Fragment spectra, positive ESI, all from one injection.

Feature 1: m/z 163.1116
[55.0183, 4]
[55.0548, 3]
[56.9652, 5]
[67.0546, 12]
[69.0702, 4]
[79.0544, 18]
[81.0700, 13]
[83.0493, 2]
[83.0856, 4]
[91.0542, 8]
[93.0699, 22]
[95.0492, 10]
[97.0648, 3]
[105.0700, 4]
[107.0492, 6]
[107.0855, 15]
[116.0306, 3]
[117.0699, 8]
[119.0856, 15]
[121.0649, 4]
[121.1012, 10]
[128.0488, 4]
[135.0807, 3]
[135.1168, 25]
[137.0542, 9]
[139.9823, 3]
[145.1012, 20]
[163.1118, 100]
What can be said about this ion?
The ion is C11H15O+. RT = 2.4 min.
Peak formulas, by exact mass: 55.0183 = C3H3O+ | 55.0548 = C4H7+ | 67.0546 = C5H7+ | 69.0702 = C5H9+ | 79.0544 = C6H7+ | 81.0700 = C6H9+ | 83.0493 = C5H7O+ | 83.0856 = C6H11+ | 91.0542 = C7H7+ | 93.0699 = C7H9+ | 95.0492 = C6H7O+ | 97.0648 = C6H9O+ | 105.0700 = C8H9+ | 107.0492 = C7H7O+ | 107.0855 = C8H11+ | 117.0699 = C9H9+ | 119.0856 = C9H11+ | 121.0649 = C8H9O+ | 135.0807 = C9H11O+ | 135.1168 = C10H15+ | 145.1012 = C11H13+ | 163.1118 = precursor

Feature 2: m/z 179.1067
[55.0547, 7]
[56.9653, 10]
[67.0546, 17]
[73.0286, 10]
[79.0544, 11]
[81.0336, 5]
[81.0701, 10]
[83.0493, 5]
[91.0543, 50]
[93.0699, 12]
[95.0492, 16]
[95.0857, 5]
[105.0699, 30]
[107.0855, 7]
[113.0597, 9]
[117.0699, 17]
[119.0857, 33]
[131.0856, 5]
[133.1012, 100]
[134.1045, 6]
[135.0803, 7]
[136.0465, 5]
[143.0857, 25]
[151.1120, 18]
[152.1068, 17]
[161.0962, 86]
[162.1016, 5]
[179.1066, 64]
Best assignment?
The ion is C11H15O2+. May be an in-source fragment. RT = 2.3 min.
Peak formulas, by exact mass: 55.0547 = C4H7+ | 67.0546 = C5H7+ | 73.0286 = C3H5O2+ | 79.0544 = C6H7+ | 81.0336 = C5H5O+ | 81.0701 = C6H9+ | 83.0493 = C5H7O+ | 91.0543 = C7H7+ | 93.0699 = C7H9+ | 95.0492 = C6H7O+ | 95.0857 = C7H11+ | 105.0699 = C8H9+ | 107.0855 = C8H11+ | 113.0597 = C6H9O2+ | 117.0699 = C9H9+ | 119.0857 = C9H11+ | 131.0856 = C10H11+ | 133.1012 = C10H13+ | 135.0803 = C9H11O+ | 143.0857 = C11H11+ | 151.1120 = C10H15O+ | 161.0962 = C11H13O+ | 179.1066 = precursor

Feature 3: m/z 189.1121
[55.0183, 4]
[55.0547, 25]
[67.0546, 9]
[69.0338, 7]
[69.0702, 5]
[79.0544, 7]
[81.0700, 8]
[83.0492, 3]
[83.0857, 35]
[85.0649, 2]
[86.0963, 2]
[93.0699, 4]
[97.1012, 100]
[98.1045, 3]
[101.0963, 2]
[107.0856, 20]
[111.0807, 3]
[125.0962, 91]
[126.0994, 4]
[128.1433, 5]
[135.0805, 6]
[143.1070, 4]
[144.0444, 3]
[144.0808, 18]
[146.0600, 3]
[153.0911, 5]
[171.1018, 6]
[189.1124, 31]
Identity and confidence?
Azelaic acid, C9H16O4, [M+H]+, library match (level 2). SMILES O=C(O)CCCCCCCC(=O)O Shorthand FA 9:1;O2. RT = 2.4 min.
Peak formulas, by exact mass: 55.0183 = C3H3O+ | 55.0547 = C4H7+ | 67.0546 = C5H7+ | 69.0338 = C4H5O+ | 69.0702 = C5H9+ | 79.0544 = C6H7+ | 81.0700 = C6H9+ | 83.0492 = C5H7O+ | 83.0857 = C6H11+ | 85.0649 = C5H9O+ | 93.0699 = C7H9+ | 97.1012 = C7H13+ | 101.0963 = C6H13O+ | 107.0856 = C8H11+ | 111.0807 = C7H11O+ | 125.0962 = C8H13O+ | 135.0805 = C9H11O+ | 143.1070 = C8H15O2+ | 153.0911 = C9H13O2+ | 171.1018 = C9H15O3+ | 189.1124 = precursor

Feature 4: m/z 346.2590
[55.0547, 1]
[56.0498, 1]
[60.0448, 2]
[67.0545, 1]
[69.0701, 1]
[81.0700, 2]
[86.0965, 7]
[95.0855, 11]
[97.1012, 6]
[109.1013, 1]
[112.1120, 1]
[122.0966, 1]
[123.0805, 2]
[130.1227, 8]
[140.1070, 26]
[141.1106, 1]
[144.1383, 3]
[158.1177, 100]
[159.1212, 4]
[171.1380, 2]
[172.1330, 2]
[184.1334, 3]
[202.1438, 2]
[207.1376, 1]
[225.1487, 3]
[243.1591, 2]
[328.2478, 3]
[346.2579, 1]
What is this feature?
The ion is C18H36NO5+. RT = 2.4 min.
Peak formulas, by exact mass: 86.0965 = C5H12N+ | 95.0855 = C7H11+ | 97.1012 = C7H13+ | 130.1227 = C7H16NO+ | 140.1070 = C8H14NO+ | 158.1177 = C8H16NO2+ | 346.2579 = precursor

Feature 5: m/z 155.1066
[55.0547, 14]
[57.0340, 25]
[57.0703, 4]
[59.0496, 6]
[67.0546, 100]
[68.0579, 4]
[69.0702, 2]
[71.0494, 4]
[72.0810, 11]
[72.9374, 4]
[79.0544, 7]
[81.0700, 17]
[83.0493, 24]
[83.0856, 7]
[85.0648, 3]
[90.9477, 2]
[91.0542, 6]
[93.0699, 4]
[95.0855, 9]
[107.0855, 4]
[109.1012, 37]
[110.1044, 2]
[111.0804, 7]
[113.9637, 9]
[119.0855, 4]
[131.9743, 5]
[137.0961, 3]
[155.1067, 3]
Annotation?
Likely formula C9H14O2 ([M+H]+, ion C9H15O2+). RT = 2.5 min.
Peak formulas, by exact mass: 55.0547 = C4H7+ | 57.0340 = C3H5O+ | 59.0496 = C3H7O+ | 67.0546 = C5H7+ | 71.0494 = C4H7O+ | 79.0544 = C6H7+ | 81.0700 = C6H9+ | 83.0493 = C5H7O+ | 83.0856 = C6H11+ | 91.0542 = C7H7+ | 93.0699 = C7H9+ | 95.0855 = C7H11+ | 107.0855 = C8H11+ | 109.1012 = C8H13+ | 111.0804 = C7H11O+ | 155.1067 = precursor

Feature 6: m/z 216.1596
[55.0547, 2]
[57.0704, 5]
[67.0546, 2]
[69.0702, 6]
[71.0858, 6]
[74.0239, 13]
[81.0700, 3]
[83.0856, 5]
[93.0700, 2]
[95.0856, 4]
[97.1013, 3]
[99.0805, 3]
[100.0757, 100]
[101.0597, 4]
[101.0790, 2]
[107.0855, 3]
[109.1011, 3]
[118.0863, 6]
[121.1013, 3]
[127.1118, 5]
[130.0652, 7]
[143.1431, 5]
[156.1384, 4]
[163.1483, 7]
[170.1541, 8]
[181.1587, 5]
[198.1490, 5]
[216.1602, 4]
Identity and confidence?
Likely formula C11H21NO3 ([M+H]+, ion C11H22NO3+). RT = 2.4 min.
Peak formulas, by exact mass: 57.0704 = C4H9+ | 69.0702 = C5H9+ | 71.0858 = C5H11+ | 74.0239 = C2H4NO2+ | 83.0856 = C6H11+ | 100.0757 = C5H10NO+ | 101.0597 = C5H9O2+ | 118.0863 = C5H12NO2+ | 127.1118 = C8H15O+ | 143.1431 = C9H19O+ | 156.1384 = C9H18NO+ | 170.1541 = C10H20NO+ | 198.1490 = C11H20NO2+ | 216.1602 = precursor

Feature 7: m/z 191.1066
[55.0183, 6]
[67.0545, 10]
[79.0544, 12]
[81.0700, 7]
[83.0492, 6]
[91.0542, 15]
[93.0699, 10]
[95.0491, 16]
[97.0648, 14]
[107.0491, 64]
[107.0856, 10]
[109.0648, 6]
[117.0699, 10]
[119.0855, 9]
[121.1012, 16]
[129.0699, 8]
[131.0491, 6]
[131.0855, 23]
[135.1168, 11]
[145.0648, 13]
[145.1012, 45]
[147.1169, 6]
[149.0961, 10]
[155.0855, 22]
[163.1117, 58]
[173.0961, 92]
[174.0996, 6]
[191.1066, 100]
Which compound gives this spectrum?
The ion is C12H15O2+. RT = 2.4 min.
Peak formulas, by exact mass: 55.0183 = C3H3O+ | 67.0545 = C5H7+ | 79.0544 = C6H7+ | 81.0700 = C6H9+ | 83.0492 = C5H7O+ | 91.0542 = C7H7+ | 93.0699 = C7H9+ | 95.0491 = C6H7O+ | 97.0648 = C6H9O+ | 107.0491 = C7H7O+ | 107.0856 = C8H11+ | 109.0648 = C7H9O+ | 117.0699 = C9H9+ | 119.0855 = C9H11+ | 129.0699 = C10H9+ | 131.0491 = C9H7O+ | 131.0855 = C10H11+ | 135.1168 = C10H15+ | 145.0648 = C10H9O+ | 145.1012 = C11H13+ | 147.1169 = C11H15+ | 149.0961 = C10H13O+ | 155.0855 = C12H11+ | 163.1117 = C11H15O+ | 173.0961 = C12H13O+ | 191.1066 = precursor

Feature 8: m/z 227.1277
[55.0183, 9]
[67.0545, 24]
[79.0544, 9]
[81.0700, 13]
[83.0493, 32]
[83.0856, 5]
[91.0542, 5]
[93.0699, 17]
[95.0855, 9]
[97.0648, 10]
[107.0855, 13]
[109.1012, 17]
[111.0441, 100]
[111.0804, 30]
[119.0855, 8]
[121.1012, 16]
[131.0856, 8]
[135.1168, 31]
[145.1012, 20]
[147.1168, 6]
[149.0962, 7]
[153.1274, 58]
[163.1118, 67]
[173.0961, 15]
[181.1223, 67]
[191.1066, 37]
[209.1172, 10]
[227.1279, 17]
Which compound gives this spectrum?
Likely formula C12H18O4 ([M+H]+, ion C12H19O4+). RT = 2.5 min.
Peak formulas, by exact mass: 55.0183 = C3H3O+ | 67.0545 = C5H7+ | 79.0544 = C6H7+ | 81.0700 = C6H9+ | 83.0493 = C5H7O+ | 83.0856 = C6H11+ | 91.0542 = C7H7+ | 93.0699 = C7H9+ | 95.0855 = C7H11+ | 97.0648 = C6H9O+ | 107.0855 = C8H11+ | 109.1012 = C8H13+ | 111.0441 = C6H7O2+ | 111.0804 = C7H11O+ | 119.0855 = C9H11+ | 131.0856 = C10H11+ | 135.1168 = C10H15+ | 145.1012 = C11H13+ | 147.1168 = C11H15+ | 149.0962 = C10H13O+ | 153.1274 = C10H17O+ | 163.1118 = C11H15O+ | 173.0961 = C12H13O+ | 181.1223 = C11H17O2+ | 191.1066 = C12H15O2+ | 209.1172 = C12H17O3+ | 227.1279 = precursor

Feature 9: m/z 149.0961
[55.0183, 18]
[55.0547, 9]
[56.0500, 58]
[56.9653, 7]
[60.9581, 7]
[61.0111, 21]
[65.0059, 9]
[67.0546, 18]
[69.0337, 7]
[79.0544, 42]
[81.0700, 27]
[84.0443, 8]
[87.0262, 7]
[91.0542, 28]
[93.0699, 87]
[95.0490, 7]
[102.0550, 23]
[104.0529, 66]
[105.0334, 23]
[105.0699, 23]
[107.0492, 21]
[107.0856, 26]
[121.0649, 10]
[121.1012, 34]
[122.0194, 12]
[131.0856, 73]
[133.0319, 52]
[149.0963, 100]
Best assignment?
The ion is C10H13O+. RT = 2.5 min.
Peak formulas, by exact mass: 55.0183 = C3H3O+ | 55.0547 = C4H7+ | 67.0546 = C5H7+ | 69.0337 = C4H5O+ | 79.0544 = C6H7+ | 81.0700 = C6H9+ | 91.0542 = C7H7+ | 93.0699 = C7H9+ | 95.0490 = C6H7O+ | 105.0334 = C7H5O+ | 105.0699 = C8H9+ | 107.0492 = C7H7O+ | 107.0856 = C8H11+ | 121.0649 = C8H9O+ | 131.0856 = C10H11+ | 149.0963 = precursor

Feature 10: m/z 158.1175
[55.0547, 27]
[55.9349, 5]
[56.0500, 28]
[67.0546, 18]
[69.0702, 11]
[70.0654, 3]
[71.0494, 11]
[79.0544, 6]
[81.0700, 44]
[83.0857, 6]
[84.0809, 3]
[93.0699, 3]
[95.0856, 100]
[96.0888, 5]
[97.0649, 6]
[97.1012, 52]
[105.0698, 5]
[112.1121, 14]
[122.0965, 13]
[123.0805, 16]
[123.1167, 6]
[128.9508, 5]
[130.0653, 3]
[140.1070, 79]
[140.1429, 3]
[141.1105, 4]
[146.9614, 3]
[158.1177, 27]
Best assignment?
The ion is C8H16NO2+. Co-elutes with scan 4, which gives this ion as a fragment: possibly formed in the source. RT = 2.4 min.
Peak formulas, by exact mass: 55.0547 = C4H7+ | 56.0500 = C3H6N+ | 67.0546 = C5H7+ | 69.0702 = C5H9+ | 71.0494 = C4H7O+ | 79.0544 = C6H7+ | 81.0700 = C6H9+ | 83.0857 = C6H11+ | 95.0856 = C7H11+ | 97.0649 = C6H9O+ | 97.1012 = C7H13+ | 105.0698 = C8H9+ | 112.1121 = C7H14N+ | 122.0965 = C8H12N+ | 123.0805 = C8H11O+ | 140.1070 = C8H14NO+ | 158.1177 = precursor

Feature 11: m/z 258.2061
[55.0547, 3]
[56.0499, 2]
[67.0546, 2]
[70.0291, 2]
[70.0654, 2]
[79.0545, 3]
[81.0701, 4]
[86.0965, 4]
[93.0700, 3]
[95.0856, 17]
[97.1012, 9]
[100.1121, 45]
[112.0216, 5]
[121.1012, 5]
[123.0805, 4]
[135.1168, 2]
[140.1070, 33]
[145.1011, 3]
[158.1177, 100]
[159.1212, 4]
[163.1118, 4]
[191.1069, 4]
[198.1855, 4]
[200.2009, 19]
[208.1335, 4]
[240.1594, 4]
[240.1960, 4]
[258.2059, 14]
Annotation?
The ion is C14H28NO3+. RT = 2.3 min.
Peak formulas, by exact mass: 81.0701 = C6H9+ | 95.0856 = C7H11+ | 97.1012 = C7H13+ | 100.1121 = C6H14N+ | 140.1070 = C8H14NO+ | 158.1177 = C8H16NO2+ | 198.1855 = C12H24NO+ | 200.2009 = C12H26NO+ | 258.2059 = precursor

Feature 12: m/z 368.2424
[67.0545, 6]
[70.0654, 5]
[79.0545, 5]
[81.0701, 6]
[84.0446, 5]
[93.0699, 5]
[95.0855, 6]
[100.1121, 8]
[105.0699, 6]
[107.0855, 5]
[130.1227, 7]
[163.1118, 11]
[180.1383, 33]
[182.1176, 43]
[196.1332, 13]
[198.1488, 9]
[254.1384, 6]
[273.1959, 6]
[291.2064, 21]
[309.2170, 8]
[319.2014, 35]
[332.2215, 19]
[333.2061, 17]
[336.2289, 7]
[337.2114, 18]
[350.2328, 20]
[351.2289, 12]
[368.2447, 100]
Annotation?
The ion is C20H34NO5+. RT = 2.4 min.
Peak formulas, by exact mass: 67.0545 = C5H7+ | 70.0654 = C4H8N+ | 79.0545 = C6H7+ | 81.0701 = C6H9+ | 84.0446 = C4H6NO+ | 93.0699 = C7H9+ | 95.0855 = C7H11+ | 100.1121 = C6H14N+ | 105.0699 = C8H9+ | 107.0855 = C8H11+ | 130.1227 = C7H16NO+ | 163.1118 = C11H15O+ | 180.1383 = C11H18NO+ | 182.1176 = C10H16NO2+ | 196.1332 = C11H18NO2+ | 198.1488 = C11H20NO2+ | 254.1384 = C13H20NO4+ | 332.2215 = C20H30NO3+ | 333.2061 = C20H29O4+ | 350.2328 = C20H32NO4+ | 368.2447 = precursor

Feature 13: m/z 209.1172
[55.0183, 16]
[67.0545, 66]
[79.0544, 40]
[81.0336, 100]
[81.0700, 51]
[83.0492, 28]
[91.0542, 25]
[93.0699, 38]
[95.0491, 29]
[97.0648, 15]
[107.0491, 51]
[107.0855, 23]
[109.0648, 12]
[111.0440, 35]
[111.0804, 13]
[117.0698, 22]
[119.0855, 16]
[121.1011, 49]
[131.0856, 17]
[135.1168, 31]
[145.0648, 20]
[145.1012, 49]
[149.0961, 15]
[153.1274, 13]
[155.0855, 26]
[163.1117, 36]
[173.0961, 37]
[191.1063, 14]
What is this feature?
The ion is C12H17O3+. RT = 2.4 min.
Peak formulas, by exact mass: 55.0183 = C3H3O+ | 67.0545 = C5H7+ | 79.0544 = C6H7+ | 81.0336 = C5H5O+ | 81.0700 = C6H9+ | 83.0492 = C5H7O+ | 91.0542 = C7H7+ | 93.0699 = C7H9+ | 95.0491 = C6H7O+ | 97.0648 = C6H9O+ | 107.0491 = C7H7O+ | 107.0855 = C8H11+ | 109.0648 = C7H9O+ | 111.0440 = C6H7O2+ | 111.0804 = C7H11O+ | 117.0698 = C9H9+ | 119.0855 = C9H11+ | 131.0856 = C10H11+ | 135.1168 = C10H15+ | 145.0648 = C10H9O+ | 145.1012 = C11H13+ | 149.0961 = C10H13O+ | 153.1274 = C10H17O+ | 155.0855 = C12H11+ | 163.1117 = C11H15O+ | 173.0961 = C12H13O+ | 191.1063 = C12H15O2+

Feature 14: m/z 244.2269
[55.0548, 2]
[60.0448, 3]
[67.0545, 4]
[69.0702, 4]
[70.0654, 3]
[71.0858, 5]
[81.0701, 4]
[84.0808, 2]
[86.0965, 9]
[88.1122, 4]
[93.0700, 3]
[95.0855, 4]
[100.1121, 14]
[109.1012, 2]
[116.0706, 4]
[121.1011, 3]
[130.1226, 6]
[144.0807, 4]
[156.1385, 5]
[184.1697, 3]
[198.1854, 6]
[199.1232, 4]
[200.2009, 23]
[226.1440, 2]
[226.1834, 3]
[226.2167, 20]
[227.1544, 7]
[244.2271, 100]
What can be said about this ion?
Likely formula C14H29NO2 ([M+H]+, ion C14H30NO2+). RT = 2.5 min.
Structure candidates for C14H29NO2 [M+H]+, most likely first: 3-hydroxynonanoyl amylamine, CCCCCCC(O)CC(=O)NCCCCC (16%) | other (84%)
Peak formulas, by exact mass: 55.0548 = C4H7+ | 60.0448 = C2H6NO+ | 67.0545 = C5H7+ | 69.0702 = C5H9+ | 70.0654 = C4H8N+ | 71.0858 = C5H11+ | 81.0701 = C6H9+ | 84.0808 = C5H10N+ | 86.0965 = C5H12N+ | 88.1122 = C5H14N+ | 93.0700 = C7H9+ | 95.0855 = C7H11+ | 100.1121 = C6H14N+ | 109.1012 = C8H13+ | 116.0706 = C5H10NO2+ | 130.1226 = C7H16NO+ | 156.1385 = C9H18NO+ | 184.1697 = C11H22NO+ | 198.1854 = C12H24NO+ | 200.2009 = C12H26NO+ | 226.2167 = C14H28NO+ | 244.2271 = precursor

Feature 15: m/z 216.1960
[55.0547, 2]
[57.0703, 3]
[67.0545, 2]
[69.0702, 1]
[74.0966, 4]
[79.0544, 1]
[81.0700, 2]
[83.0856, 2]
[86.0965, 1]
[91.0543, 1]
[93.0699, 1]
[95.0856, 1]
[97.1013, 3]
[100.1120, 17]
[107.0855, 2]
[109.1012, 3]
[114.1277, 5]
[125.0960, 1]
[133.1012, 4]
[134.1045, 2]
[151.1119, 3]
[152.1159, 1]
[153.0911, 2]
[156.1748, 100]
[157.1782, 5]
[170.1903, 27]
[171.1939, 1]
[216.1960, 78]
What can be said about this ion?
Likely formula C12H25NO2 ([M+H]+, ion C12H26NO2+). RT = 2.3 min.
Peak formulas, by exact mass: 100.1120 = C6H14N+ | 114.1277 = C7H16N+ | 156.1748 = C10H22N+ | 170.1903 = C11H24N+ | 216.1960 = precursor

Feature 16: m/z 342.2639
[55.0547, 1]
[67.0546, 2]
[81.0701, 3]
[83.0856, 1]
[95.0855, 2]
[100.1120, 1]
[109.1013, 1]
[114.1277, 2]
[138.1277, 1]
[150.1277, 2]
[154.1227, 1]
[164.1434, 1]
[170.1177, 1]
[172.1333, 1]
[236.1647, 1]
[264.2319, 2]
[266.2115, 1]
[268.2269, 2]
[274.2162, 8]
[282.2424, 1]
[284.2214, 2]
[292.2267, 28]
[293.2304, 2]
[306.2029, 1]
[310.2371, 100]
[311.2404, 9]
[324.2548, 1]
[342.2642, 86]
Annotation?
The ion is C19H36NO4+. RT = 2.5 min.
Peak formulas, by exact mass: 274.2162 = C18H28NO+ | 292.2267 = C18H30NO2+ | 310.2371 = C18H32NO3+ | 342.2642 = precursor

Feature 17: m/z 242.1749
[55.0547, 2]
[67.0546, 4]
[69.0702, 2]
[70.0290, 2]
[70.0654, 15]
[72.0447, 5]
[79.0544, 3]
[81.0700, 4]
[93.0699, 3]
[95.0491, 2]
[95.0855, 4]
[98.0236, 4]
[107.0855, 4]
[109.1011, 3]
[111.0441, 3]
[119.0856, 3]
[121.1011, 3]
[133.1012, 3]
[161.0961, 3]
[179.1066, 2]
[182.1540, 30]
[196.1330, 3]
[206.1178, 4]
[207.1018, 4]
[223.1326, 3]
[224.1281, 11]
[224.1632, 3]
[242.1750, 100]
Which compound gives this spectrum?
The ion is C13H24NO3+. RT = 2.4 min.
Peak formulas, by exact mass: 55.0547 = C4H7+ | 67.0546 = C5H7+ | 69.0702 = C5H9+ | 70.0290 = C3H4NO+ | 70.0654 = C4H8N+ | 72.0447 = C3H6NO+ | 79.0544 = C6H7+ | 81.0700 = C6H9+ | 93.0699 = C7H9+ | 95.0491 = C6H7O+ | 95.0855 = C7H11+ | 98.0236 = C4H4NO2+ | 107.0855 = C8H11+ | 109.1011 = C8H13+ | 111.0441 = C6H7O2+ | 119.0856 = C9H11+ | 133.1012 = C10H13+ | 161.0961 = C11H13O+ | 179.1066 = C11H15O2+ | 182.1540 = C11H20NO+ | 196.1330 = C11H18NO2+ | 242.1750 = precursor

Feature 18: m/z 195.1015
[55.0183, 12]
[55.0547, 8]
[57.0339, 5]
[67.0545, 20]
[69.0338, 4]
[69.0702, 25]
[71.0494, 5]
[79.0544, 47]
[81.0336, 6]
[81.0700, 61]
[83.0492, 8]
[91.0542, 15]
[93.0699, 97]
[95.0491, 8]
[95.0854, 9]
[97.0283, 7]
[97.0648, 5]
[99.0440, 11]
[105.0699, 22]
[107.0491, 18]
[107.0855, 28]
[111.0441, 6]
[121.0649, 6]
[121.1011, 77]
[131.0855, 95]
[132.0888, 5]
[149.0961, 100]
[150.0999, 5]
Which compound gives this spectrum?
The ion is C11H15O3+. RT = 2.5 min.
Peak formulas, by exact mass: 55.0183 = C3H3O+ | 55.0547 = C4H7+ | 57.0339 = C3H5O+ | 67.0545 = C5H7+ | 69.0338 = C4H5O+ | 69.0702 = C5H9+ | 71.0494 = C4H7O+ | 79.0544 = C6H7+ | 81.0336 = C5H5O+ | 81.0700 = C6H9+ | 83.0492 = C5H7O+ | 91.0542 = C7H7+ | 93.0699 = C7H9+ | 95.0491 = C6H7O+ | 95.0854 = C7H11+ | 97.0283 = C5H5O2+ | 97.0648 = C6H9O+ | 99.0440 = C5H7O2+ | 105.0699 = C8H9+ | 107.0491 = C7H7O+ | 107.0855 = C8H11+ | 111.0441 = C6H7O2+ | 121.0649 = C8H9O+ | 131.0855 = C10H11+ | 149.0961 = C10H13O+

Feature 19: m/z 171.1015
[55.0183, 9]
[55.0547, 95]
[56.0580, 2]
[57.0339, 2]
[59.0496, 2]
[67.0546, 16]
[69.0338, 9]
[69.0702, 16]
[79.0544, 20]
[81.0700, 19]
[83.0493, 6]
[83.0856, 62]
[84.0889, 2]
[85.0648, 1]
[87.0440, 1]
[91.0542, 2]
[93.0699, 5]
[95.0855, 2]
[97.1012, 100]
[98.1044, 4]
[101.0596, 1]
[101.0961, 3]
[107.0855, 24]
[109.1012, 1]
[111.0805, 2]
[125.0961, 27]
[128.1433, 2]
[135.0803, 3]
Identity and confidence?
The ion is C9H15O3+. Likely class: Lactones. RT = 2.3 min.
Peak formulas, by exact mass: 55.0183 = C3H3O+ | 55.0547 = C4H7+ | 67.0546 = C5H7+ | 69.0338 = C4H5O+ | 69.0702 = C5H9+ | 79.0544 = C6H7+ | 81.0700 = C6H9+ | 83.0493 = C5H7O+ | 83.0856 = C6H11+ | 93.0699 = C7H9+ | 97.1012 = C7H13+ | 107.0855 = C8H11+ | 125.0961 = C8H13O+

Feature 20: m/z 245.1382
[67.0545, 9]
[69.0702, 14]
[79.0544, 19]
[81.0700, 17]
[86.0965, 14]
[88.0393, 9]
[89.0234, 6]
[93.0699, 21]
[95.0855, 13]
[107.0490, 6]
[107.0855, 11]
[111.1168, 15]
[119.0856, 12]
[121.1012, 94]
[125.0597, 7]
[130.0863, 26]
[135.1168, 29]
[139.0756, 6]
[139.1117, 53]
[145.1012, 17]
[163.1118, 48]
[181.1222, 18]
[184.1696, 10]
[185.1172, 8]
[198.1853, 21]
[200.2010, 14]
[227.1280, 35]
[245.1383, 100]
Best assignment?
Formula C12H20O5 ([M+H]+), rings plus double bonds: 3. No structure assigned. RT = 2.4 min.
Peak formulas, by exact mass: 67.0545 = C5H7+ | 69.0702 = C5H9+ | 79.0544 = C6H7+ | 81.0700 = C6H9+ | 89.0234 = C3H5O3+ | 93.0699 = C7H9+ | 95.0855 = C7H11+ | 107.0490 = C7H7O+ | 107.0855 = C8H11+ | 111.1168 = C8H15+ | 119.0856 = C9H11+ | 125.0597 = C7H9O2+ | 135.1168 = C10H15+ | 139.0756 = C8H11O2+ | 139.1117 = C9H15O+ | 145.1012 = C11H13+ | 163.1118 = C11H15O+ | 181.1222 = C11H17O2+ | 185.1172 = C10H17O3+ | 227.1280 = C12H19O4+ | 245.1383 = precursor

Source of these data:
Source given for the study: environmental samples
Acquired on: Q Exactive
Study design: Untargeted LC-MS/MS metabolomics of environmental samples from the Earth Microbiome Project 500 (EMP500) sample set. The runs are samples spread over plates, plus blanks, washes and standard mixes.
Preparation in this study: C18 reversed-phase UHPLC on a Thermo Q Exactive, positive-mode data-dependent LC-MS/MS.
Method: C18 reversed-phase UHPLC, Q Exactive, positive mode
Data set: EMP 500 Metabolomics
